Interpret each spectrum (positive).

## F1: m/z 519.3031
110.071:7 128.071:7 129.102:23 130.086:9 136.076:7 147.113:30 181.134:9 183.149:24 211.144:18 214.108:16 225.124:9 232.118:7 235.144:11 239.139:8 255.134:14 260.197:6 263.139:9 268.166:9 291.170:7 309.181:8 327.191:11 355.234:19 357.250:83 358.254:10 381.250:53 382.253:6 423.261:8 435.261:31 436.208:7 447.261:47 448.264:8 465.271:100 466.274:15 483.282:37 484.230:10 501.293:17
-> C23H43N4O9+; most likely C23H42N4O9 as [M+H]+. No structure assigned. Confidence 0.91. Eluted at 1.8 min.
Annotated peaks: m/z 110.071 C5H8N3+; m/z 128.071 C6H10NO2+; m/z 130.086 C6H12NO2+; m/z 136.076 C8H10NO+; m/z 147.113 C6H15N2O2+; m/z 181.134 C10H17N2O+; m/z 183.149 C10H19N2O+; m/z 211.144 C11H19N2O2+; m/z 214.108 C10H16NO4+; m/z 225.124 C11H17N2O3+; m/z 232.118 C10H18NO5+; m/z 235.144 C13H19N2O2+; m/z 239.139 C12H19N2O3+; m/z 255.134 C12H19N2O4+; m/z 260.197 C12H26N3O3+; m/z 263.139 C14H19N2O3+; m/z 268.166 C13H22N3O3+; m/z 309.181 C16H25N2O4+; m/z 327.191 C16H27N2O5+; m/z 357.250 C17H33N4O4+; m/z 465.271 C23H37N4O6+ (3 H2O lost); m/z 483.282 C23H39N4O7+ (2 H2O lost); m/z 501.293 C23H41N4O8+ (H2O lost)

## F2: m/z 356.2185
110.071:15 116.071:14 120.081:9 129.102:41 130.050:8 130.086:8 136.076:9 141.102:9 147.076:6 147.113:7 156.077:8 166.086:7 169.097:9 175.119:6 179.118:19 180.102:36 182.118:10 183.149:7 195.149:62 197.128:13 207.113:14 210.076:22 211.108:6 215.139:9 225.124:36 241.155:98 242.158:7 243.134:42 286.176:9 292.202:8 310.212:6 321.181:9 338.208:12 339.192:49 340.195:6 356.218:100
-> The ion is C17H30N3O5+. Confidence 1.00. Eluted at 1.8 min.
Annotated peaks: m/z 110.071 C5H8N3+; m/z 116.071 C5H10NO2+; m/z 130.050 C5H8NO3+; m/z 130.086 C6H12NO2+; m/z 136.076 C8H10NO+; m/z 141.102 C7H13N2O+; m/z 147.076 C5H11N2O3+; m/z 147.113 C6H15N2O2+; m/z 156.077 C6H10N3O2+; m/z 166.086 C9H12NO2+; m/z 169.097 C8H13N2O2+; m/z 179.118 C10H15N2O+; m/z 180.102 C10H14NO2+; m/z 182.118 C10H16NO2+; m/z 183.149 C10H19N2O+; m/z 195.149 C11H19N2O+; m/z 197.128 C10H17N2O2+; m/z 207.113 C11H15N2O2+; m/z 210.076 C10H12NO4+; m/z 211.108 C10H15N2O3+; m/z 215.139 C10H19N2O3+; m/z 225.124 C11H17N2O3+; m/z 241.155 C12H21N2O3+; m/z 243.134 C11H19N2O4+; m/z 286.176 C13H24N3O4+ (C4H6O lost); m/z 292.202 C16H26N3O2+ (CH2O2 + H2O lost); m/z 310.212 C16H28N3O3+ (CH2O2 lost); m/z 321.181 C17H25N2O4+ (H2O + NH3 lost); m/z 338.208 C17H28N3O4+ (H2O lost); m/z 339.192 C17H27N2O5+ (NH3 lost); m/z 356.218 precursor

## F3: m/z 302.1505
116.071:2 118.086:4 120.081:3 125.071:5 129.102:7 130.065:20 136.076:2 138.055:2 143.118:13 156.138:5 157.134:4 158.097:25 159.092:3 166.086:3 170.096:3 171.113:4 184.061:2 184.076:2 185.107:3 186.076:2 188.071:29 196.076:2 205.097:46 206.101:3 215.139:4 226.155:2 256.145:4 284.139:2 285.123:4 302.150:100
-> C16H20N3O3+; most likely C16H19N3O3 as [M+H]+. No structure assigned. Confidence 0.98. Eluted at 1.9 min.
Chance of each structure for C16H19N3O3 [M+H]+: CC(NC(=O)C1Cc2c([nH]c3ccccc23)C(C)N1)C(=O)O (in silico), p=0.07; prolyltryptophan, O=C(O)C(Cc1c[nH]c2ccccc12)NC(=O)C1CCCN1, p=0.06; not listed, p=0.87
Annotated peaks: m/z 116.071 C5H10NO2+; m/z 118.086 C5H12NO2+; m/z 125.071 C6H9N2O+; m/z 130.065 C9H8N+; m/z 136.076 C8H10NO+; m/z 138.055 C7H8NO2+; m/z 143.118 C7H15N2O+; m/z 158.097 C11H12N+; m/z 159.092 C10H11N2+; m/z 166.086 C9H12NO2+; m/z 170.096 C12H12N+; m/z 171.113 C8H15N2O2+; m/z 184.076 C12H10NO+; m/z 185.107 C12H13N2+; m/z 188.071 C11H10NO2+; m/z 196.076 C13H10NO+; m/z 205.097 C11H13N2O2+ (C5H7NO lost); m/z 256.145 C15H18N3O+ (CH2O2 lost); m/z 284.139 C16H18N3O2+ (H2O lost); m/z 285.123 C16H17N2O3+ (NH3 lost); m/z 302.150 precursor

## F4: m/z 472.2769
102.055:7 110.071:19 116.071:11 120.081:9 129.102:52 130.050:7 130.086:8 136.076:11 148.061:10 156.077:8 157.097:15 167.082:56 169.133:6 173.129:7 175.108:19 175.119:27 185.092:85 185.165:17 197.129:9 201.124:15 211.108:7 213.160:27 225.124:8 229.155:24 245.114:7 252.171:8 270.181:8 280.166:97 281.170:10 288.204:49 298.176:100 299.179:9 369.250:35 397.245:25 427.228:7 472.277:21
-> C21H38N5O7+; most likely C21H37N5O7 as [M+H]+. No structure assigned. Confidence 0.94. Eluted at 1.9 min.
Annotated peaks: m/z 102.055 C4H8NO2+; m/z 110.071 C5H8N3+; m/z 116.071 C5H10NO2+; m/z 130.050 C5H8NO3+; m/z 130.086 C6H12NO2+; m/z 136.076 C8H10NO+; m/z 148.061 C5H10NO4+; m/z 156.077 C6H10N3O2+; m/z 157.097 C7H13N2O2+; m/z 167.082 C8H11N2O2+; m/z 169.133 C9H17N2O+; m/z 173.129 C8H17N2O2+; m/z 175.108 C7H15N2O3+; m/z 175.119 C6H15N4O2+; m/z 185.092 C8H13N2O3+; m/z 185.165 C10H21N2O+; m/z 197.129 C10H17N2O2+; m/z 201.124 C9H17N2O3+; m/z 211.108 C10H15N2O3+; m/z 213.160 C11H21N2O2+; m/z 225.124 C11H17N2O3+; m/z 229.155 C11H21N2O3+; m/z 245.114 C10H17N2O5+; m/z 252.171 C13H22N3O2+; m/z 270.181 C13H24N3O3+; m/z 280.166 C14H22N3O3+; m/z 288.204 C12H26N5O3+; m/z 298.176 C14H24N3O4+; m/z 369.250 C18H33N4O4+; m/z 397.245 C19H33N4O5+ (C2H5NO2 lost); m/z 472.277 precursor

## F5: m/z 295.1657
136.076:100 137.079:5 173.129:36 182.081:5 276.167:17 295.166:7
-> Formula C15H22N2O4, ion [M+H]+. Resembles H-Tyr-Leu-OH (CC(C)CC(NC(=O)C(N)Cc1ccc(O)cc1)C(=O)O) but not peak for peak; possibly an isomer. Ambiguous: H-Tyr-Ile-OH (CCC(C)C(NC(=O)C(N)Cc1ccc(O)cc1)C(=O)O) fits too. Eluted at 2.0 min.
Annotated peaks: m/z 136.076 C8H10NO+; m/z 295.166 precursor

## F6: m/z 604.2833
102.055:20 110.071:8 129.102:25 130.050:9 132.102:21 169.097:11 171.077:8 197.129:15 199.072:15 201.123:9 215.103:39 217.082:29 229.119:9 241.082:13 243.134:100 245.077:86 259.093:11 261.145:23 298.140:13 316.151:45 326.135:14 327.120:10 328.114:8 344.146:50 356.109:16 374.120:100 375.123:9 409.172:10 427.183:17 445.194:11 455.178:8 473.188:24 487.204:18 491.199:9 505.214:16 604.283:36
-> C25H42N5O12+; most likely C25H41N5O12 as [M+H]+. No structure assigned. Confidence 1.00. Eluted at 2.0 min.
Annotated peaks: m/z 102.055 C4H8NO2+; m/z 110.071 C5H8N3+; m/z 130.050 C5H8NO3+; m/z 132.102 C6H14NO2+; m/z 169.097 C8H13N2O2+; m/z 171.077 C7H11N2O3+; m/z 197.129 C10H17N2O2+; m/z 199.072 C8H11N2O4+; m/z 201.123 C9H17N2O3+; m/z 215.103 C9H15N2O4+; m/z 217.082 C8H13N2O5+; m/z 229.119 C10H17N2O4+; m/z 241.082 C10H13N2O5+; m/z 243.134 C11H19N2O4+; m/z 245.077 C9H13N2O6+; m/z 259.093 C10H15N2O6+; m/z 261.145 C11H21N2O5+; m/z 298.140 C13H20N3O5+; m/z 316.151 C13H22N3O6+; m/z 326.135 C14H20N3O6+; m/z 327.120 C14H19N2O7+; m/z 344.146 C14H22N3O7+; m/z 356.109 C14H18N3O8+; m/z 374.120 C14H20N3O9+; m/z 445.194 C18H29N4O9+; m/z 455.178 C19H27N4O9+; m/z 473.188 C19H29N4O10+; m/z 487.204 C20H31N4O10+; m/z 491.199 C19H31N4O11+; m/z 505.214 C20H33N4O11+ (C5H9NO lost); m/z 604.283 precursor

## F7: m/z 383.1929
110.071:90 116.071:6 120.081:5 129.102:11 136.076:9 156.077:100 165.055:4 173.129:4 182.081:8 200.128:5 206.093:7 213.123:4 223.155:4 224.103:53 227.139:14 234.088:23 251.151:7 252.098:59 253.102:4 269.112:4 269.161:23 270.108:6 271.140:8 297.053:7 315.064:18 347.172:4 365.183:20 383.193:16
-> C17H27N4O6+; most likely C17H26N4O6 as [M+H]+. No structure assigned. Confidence 0.99. Eluted at 2.0 min.
Annotated peaks: m/z 110.071 C5H8N3+; m/z 116.071 C5H10NO2+; m/z 136.076 C8H10NO+; m/z 156.077 C6H10N3O2+; m/z 165.055 C9H9O3+; m/z 173.129 C8H17N2O2+; m/z 182.081 C9H12NO3+; m/z 200.128 C10H18NO3+; m/z 206.093 C10H12N3O2+; m/z 213.123 C10H17N2O3+; m/z 223.155 C11H19N4O+; m/z 224.103 C10H14N3O3+; m/z 227.139 C11H19N2O3+; m/z 234.088 C11H12N3O3+; m/z 251.151 C12H19N4O2+; m/z 252.098 C11H14N3O4+; m/z 269.161 C12H21N4O3+; m/z 270.108 C11H16N3O5+; m/z 271.140 C11H19N4O4+; m/z 347.172 C17H23N4O4+ (2 H2O lost); m/z 365.183 C17H25N4O5+ (H2O lost); m/z 383.193 precursor

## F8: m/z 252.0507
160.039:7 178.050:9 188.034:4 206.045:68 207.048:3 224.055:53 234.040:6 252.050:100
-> C11H10NO6+; most likely C11H9NO6 as [M+H]+. No structure assigned. Confidence 0.94. Eluted at 2.0 min.
Chance of each structure for C11H9NO6 [M+H]+: O=C(O)c1cc(C(=O)O)c2c(n1)C(O)C(O)C=C2 (in silico), p=0.13; not listed, p=0.87
Annotated peaks: m/z 160.039 C9H6NO2+ (C2H4O4 lost); m/z 178.050 C9H8NO3+ (C2H2O3 lost); m/z 188.034 C10H6NO3+ (CH2O2 + H2O lost); m/z 206.045 C10H8NO4+ (CH2O2 lost); m/z 224.055 C10H10NO5+ (CO lost); m/z 234.040 C11H8NO5+ (H2O lost); m/z 252.050 precursor

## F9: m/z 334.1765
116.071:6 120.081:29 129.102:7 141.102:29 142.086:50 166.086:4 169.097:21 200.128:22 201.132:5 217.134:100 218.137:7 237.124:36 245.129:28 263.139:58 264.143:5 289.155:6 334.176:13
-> C17H24N3O4+; most likely C17H23N3O4 as [M+H]+. No structure assigned. Confidence 0.96. Eluted at 2.0 min.
Annotated peaks: m/z 116.071 C5H10NO2+; m/z 141.102 C7H13N2O+; m/z 142.086 C7H12NO2+; m/z 166.086 C9H12NO2+; m/z 169.097 C8H13N2O2+; m/z 200.128 C10H18NO3+; m/z 217.134 C13H17N2O+; m/z 237.124 C12H17N2O3+ (C5H7NO lost); m/z 245.129 C14H17N2O2+ (C3H7NO2 lost); m/z 263.139 C14H19N2O3+ (C3H5NO lost); m/z 289.155 C16H21N2O3+ (CH3NO lost); m/z 334.176 precursor

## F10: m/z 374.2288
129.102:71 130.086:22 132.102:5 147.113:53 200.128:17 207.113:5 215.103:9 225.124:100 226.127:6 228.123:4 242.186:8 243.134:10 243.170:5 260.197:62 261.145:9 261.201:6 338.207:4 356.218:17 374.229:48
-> C17H32N3O6+; most likely C17H31N3O6 as [M+H]+. No structure assigned. Confidence 0.99. Eluted at 2.0 min.
Annotated peaks: m/z 130.086 C6H12NO2+; m/z 132.102 C6H14NO2+; m/z 147.113 C6H15N2O2+; m/z 200.128 C10H18NO3+; m/z 215.103 C9H15N2O4+; m/z 225.124 C11H17N2O3+; m/z 228.123 C11H18NO4+; m/z 242.186 C12H24N3O2+; m/z 243.134 C11H19N2O4+; m/z 243.170 C12H23N2O3+; m/z 260.197 C12H26N3O3+; m/z 261.145 C11H21N2O5+; m/z 338.207 C17H28N3O4+ (2 H2O lost); m/z 356.218 C17H30N3O5+ (H2O lost); m/z 374.229 precursor

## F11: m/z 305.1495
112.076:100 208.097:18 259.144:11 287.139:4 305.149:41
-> C16H21N2O4+; most likely C16H20N2O4 as [M+H]+. No structure assigned. Confidence 0.97. Eluted at 2.1 min.
Chance of each structure for C16H20N2O4 [M+H]+: CC(=O)N1CCCC1C(=O)NC(Cc1ccccc1)C(=O)O, p=0.23; CC(=O)NC(Cc1ccccc1)C(=O)N1CCCC1C(=O)O, p=0.04; not listed, p=0.73
Annotated peaks: m/z 112.076 C6H10NO+; m/z 208.097 C11H14NO3+ (C5H7NO lost); m/z 259.144 C15H19N2O2+ (CH2O2 lost); m/z 287.139 C16H19N2O3+ (H2O lost); m/z 305.149 precursor

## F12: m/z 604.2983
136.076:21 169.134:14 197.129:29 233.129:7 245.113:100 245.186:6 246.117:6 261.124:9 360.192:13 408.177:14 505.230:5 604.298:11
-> C29H42N5O9+; most likely C29H41N5O9 as [M+H]+. No structure assigned. Confidence 1.00. Eluted at 2.1 min.
Chance of each structure for C29H41N5O9 [M+H]+: CC(C)C(N)C(=O)N1CCCC1C(=O)NC(Cc1ccc(O)cc1)C(=O)N1CCCC1C(=O)NC(CCC(=O)O)C(=O)O (in silico), p=0.22; not listed, p=0.78
Annotated peaks: m/z 136.076 C8H10NO+; m/z 169.134 C9H17N2O+; m/z 197.129 C10H17N2O2+; m/z 233.129 C13H17N2O2+; m/z 245.113 C10H17N2O5+; m/z 245.186 C12H25N2O3+; m/z 261.124 C14H17N2O3+; m/z 360.192 C19H26N3O4+; m/z 408.177 C19H26N3O7+; m/z 505.230 C24H33N4O8+ (C5H9NO lost); m/z 604.298 precursor

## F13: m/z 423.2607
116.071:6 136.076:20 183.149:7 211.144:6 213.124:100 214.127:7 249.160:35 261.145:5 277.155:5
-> C21H35N4O5+; most likely C21H34N4O5 as [M+H]+. No structure assigned. Confidence 1.00. Eluted at 2.1 min.
Chance of each structure for C21H34N4O5 [M+H]+: CCC(C)C(NC(=O)C1CCCN1)C(=O)N1CCCC1C(=O)N1CCCC1C(=O)O (in silico), p=0.07; CC(C)CC(NC(=O)C1CCCN1)C(=O)N1CCCC1C(=O)N1CCCC1C(=O)O (in silico), p=0.05; not listed, p=0.88
Annotated peaks: m/z 116.071 C5H10NO2+; m/z 136.076 C8H10NO+; m/z 183.149 C10H19N2O+; m/z 211.144 C11H19N2O2+; m/z 213.124 C10H17N2O3+; m/z 249.160 C14H21N2O2+; m/z 261.145 C11H21N2O5+; m/z 277.155 C15H21N2O3+

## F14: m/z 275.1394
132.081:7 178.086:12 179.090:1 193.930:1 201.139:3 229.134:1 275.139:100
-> The ion is C15H19N2O3+. Confidence 0.99. Eluted at 2.1 min.
Annotated peaks: m/z 132.081 C9H10N+; m/z 178.086 C10H12NO2+ (C5H7NO lost); m/z 201.139 C13H17N2+ (C2H2O3 lost); m/z 229.134 C14H17N2O+ (CH2O2 lost); m/z 275.139 precursor

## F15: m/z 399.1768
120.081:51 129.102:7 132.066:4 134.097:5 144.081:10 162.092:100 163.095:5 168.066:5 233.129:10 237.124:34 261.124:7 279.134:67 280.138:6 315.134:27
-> C18H27N2O8+; most likely C18H26N2O8 as [M+H]+. No structure assigned. Confidence 0.93. Eluted at 2.1 min.
Annotated peaks: m/z 132.066 C5H10NO3+; m/z 134.097 C9H12N+; m/z 144.081 C10H10N+; m/z 162.092 C10H12NO+; m/z 168.066 C8H10NO3+; m/z 233.129 C13H17N2O2+; m/z 237.124 C12H17N2O3+; m/z 261.124 C14H17N2O3+; m/z 279.134 C14H19N2O4+; m/z 315.134 C17H19N2O4+ (CH8O4 lost)

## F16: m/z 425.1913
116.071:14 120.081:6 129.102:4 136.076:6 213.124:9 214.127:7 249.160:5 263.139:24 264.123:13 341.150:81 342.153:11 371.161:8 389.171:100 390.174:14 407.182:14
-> C20H29N2O8+; most likely C20H28N2O8 as [M+H]+. No structure assigned. Confidence 0.98. Eluted at 2.1 min.
Chance of each structure for C20H28N2O8 [M+H]+: O=C(CNC(Cc1ccccc1)C(=O)N1CCCC1C(=O)O)C(O)C(O)C(O)CO (in silico), p=0.16; O=C(O)C1CCCN1C(=O)C(Cc1ccccc1)NCC1(O)OC(CO)C(O)C1O (in silico), p=0.03; not listed, p=0.81
Annotated peaks: m/z 116.071 C5H10NO2+; m/z 136.076 C8H10NO+; m/z 213.124 C10H17N2O3+; m/z 249.160 C14H21N2O2+; m/z 263.139 C14H19N2O3+; m/z 264.123 C14H18NO4+; m/z 341.150 C19H21N2O4+ (CH8O4 lost); m/z 371.161 C20H23N2O5+ (3 H2O lost); m/z 389.171 C20H25N2O6+ (2 H2O lost); m/z 407.182 C20H27N2O7+ (H2O lost)

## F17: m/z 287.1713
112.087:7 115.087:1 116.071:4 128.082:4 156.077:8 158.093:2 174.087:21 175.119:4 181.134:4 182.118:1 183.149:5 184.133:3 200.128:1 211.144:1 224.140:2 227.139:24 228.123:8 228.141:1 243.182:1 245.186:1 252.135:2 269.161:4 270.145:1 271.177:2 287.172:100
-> C12H23N4O4+; most likely C12H22N4O4 as [M+H]+. No structure assigned. Confidence 0.99. Eluted at 2.1 min.
Annotated peaks: m/z 112.087 C5H10N3+; m/z 115.087 C5H11N2O+; m/z 116.071 C5H10NO2+; m/z 128.082 C5H10N3O+; m/z 156.077 C6H10N3O2+; m/z 158.093 C6H12N3O2+; m/z 174.087 C6H12N3O3+; m/z 175.119 C6H15N4O2+; m/z 181.134 C10H17N2O+; m/z 182.118 C10H16NO2+; m/z 183.149 C10H19N2O+; m/z 184.133 C10H18NO2+; m/z 200.128 C10H18NO3+ (C2H5N3O lost); m/z 211.144 C11H19N2O2+ (CH4N2O2 lost); m/z 224.140 C11H18N3O2+ (CH5NO2 lost); m/z 227.139 C11H19N2O3+ (CH4N2O lost); m/z 228.123 C11H18NO4+ (CH5N3 lost); m/z 243.182 C11H23N4O2+ (CO2 lost); m/z 252.135 C12H18N3O3+ (H2O + NH3 lost); m/z 269.161 C12H21N4O3+ (H2O lost); m/z 270.145 C12H20N3O4+ (NH3 lost); m/z 287.172 precursor

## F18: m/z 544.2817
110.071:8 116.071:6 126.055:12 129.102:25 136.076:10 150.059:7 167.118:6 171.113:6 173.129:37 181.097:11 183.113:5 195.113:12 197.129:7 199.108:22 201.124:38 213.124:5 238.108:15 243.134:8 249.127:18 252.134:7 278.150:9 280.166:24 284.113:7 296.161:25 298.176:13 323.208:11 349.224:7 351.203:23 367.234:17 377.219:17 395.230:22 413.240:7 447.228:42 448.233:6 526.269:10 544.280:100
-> C24H42N5O7S+; most likely C24H41N5O7S as [M+H]+. No structure assigned. Confidence 0.99. Eluted at 2.2 min.
Chance of each structure for C24H41N5O7S [M+H]+: CSCCC(NC(=O)C(NC(=O)C(NC(=O)C1CCCN1C(=O)C1CCCN1)C(C)O)C(C)C)C(=O)O (in silico), p=0.17; not listed, p=0.83
Annotated peaks: m/z 110.071 C5H8N3+; m/z 116.071 C5H10NO2+; m/z 126.055 C6H8NO2+; m/z 136.076 C8H10NO+; m/z 150.059 C5H12NO2S+; m/z 167.118 C9H15N2O+; m/z 171.113 C8H15N2O2+; m/z 173.129 C8H17N2O2+; m/z 181.097 C9H13N2O2+; m/z 183.113 C9H15N2O2+; m/z 195.113 C10H15N2O2+; m/z 197.129 C10H17N2O2+; m/z 199.108 C9H15N2O3+; m/z 201.124 C9H17N2O3+; m/z 213.124 C10H17N2O3+; m/z 238.108 C12H16NO4+; m/z 243.134 C11H19N2O4+; m/z 252.134 C12H18N3O3+; m/z 278.150 C14H20N3O3+; m/z 280.166 C14H22N3O3+; m/z 284.113 C13H18NO6+; m/z 296.161 C14H22N3O4+; m/z 298.176 C14H24N3O4+; m/z 351.203 C17H27N4O4+; m/z 367.234 C18H31N4O4+; m/z 377.219 C19H29N4O4+; m/z 395.230 C19H31N4O5+; m/z 413.240 C19H33N4O6+; m/z 447.228 C19H35N4O6S+ (C5H7NO lost); m/z 526.269 C24H40N5O6S+ (H2O lost); m/z 544.280 precursor

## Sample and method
Organism or sample type: Paenibacillus sp. OV031
MS platform: Q Exactive
Study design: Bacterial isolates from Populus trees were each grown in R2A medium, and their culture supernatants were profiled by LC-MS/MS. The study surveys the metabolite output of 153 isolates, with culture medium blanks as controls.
Extract: methanol-water (1:1)
Material: culture supernatant
Method: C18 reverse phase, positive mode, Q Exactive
Strain: Paenibacillus sp. OV031
Medium: R2A
Data set: Populus trees 153 microbial isolates
Keywords: Populus tree, Plant-microbiome
